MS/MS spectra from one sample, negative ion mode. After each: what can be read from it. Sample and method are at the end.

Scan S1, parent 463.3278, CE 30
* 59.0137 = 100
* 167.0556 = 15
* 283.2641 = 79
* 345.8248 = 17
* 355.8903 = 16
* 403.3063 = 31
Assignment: The ion is C24H47O8-. Another ion of the same compound would help confirm this. Retention time: 20.0 min.
Peaks: 59.0137 = C2H3O2- | 167.0556 = C5H11O6- | 283.2641 = C18H35O2- (C6H12O6 lost) | 403.3063 = C22H43O6- (C2H4O2 lost)

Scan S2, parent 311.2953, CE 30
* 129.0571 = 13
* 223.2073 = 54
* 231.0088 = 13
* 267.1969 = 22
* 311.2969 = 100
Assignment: The ion is C20H39O2-. Likely class: Prenol lipids. Retention time: 19.9 min.
Peaks: 223.2073 = C15H27O- (C5H12O lost) | 311.2969 = C20H39O2- precursor

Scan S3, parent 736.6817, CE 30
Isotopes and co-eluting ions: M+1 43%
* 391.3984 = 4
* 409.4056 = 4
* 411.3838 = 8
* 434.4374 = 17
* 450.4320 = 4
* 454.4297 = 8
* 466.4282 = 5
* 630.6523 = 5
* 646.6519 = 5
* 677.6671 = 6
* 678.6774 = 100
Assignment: Tentative composition C46H90NO5-. Retention time: 19.9 min.
Peaks: 409.4056 = C27H53O2- | 411.3838 = C26H51O3- | 434.4374 = C29H56NO- | 646.6519 = C43H84NO2- (C3H6O3 lost) | 678.6774 = C44H88NO3- (C2H2O2 lost)

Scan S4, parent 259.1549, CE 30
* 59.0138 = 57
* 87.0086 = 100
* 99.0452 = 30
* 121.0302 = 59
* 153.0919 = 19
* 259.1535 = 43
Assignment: The ion is C13H23O5-. Retention time: 19.9 min.
Peaks: 59.0138 = C2H3O2- | 87.0086 = C3H3O3- (C10H20O2 lost) | 99.0452 = C5H7O2- (C8H16O3 lost) | 121.0302 = C7H5O2- (C6H18O3 lost) | 153.0919 = C9H13O2- (C4H10O3 lost) | 259.1535 = C13H23O5- precursor

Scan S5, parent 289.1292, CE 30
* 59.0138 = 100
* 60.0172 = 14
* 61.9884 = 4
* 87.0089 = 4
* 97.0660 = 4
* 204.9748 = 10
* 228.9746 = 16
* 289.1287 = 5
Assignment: The ion is C13H21O7-. Another ion of the same compound would help confirm this. Retention time: 19.9 min.
Peaks: 59.0138 = C2H3O2- | 97.0660 = C6H9O- (C7H12O6 lost) | 289.1287 = C13H21O7- precursor

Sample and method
Species: Caenorhabditis elegans
Instrument: Thermo Orbitrap ID-X Tribrid
This injection: medium: NGM plates with OP50, 51 mM NaCl; time: day 1 adult; genotype: wild type; material: whole worms (day 1 adults); method: negative mode lipidomics, C18; chromatography: Reversed phase; Thermo Accucore Vanquish C18+ UHPLC (100 x 2.1mm, 1.5um)
Data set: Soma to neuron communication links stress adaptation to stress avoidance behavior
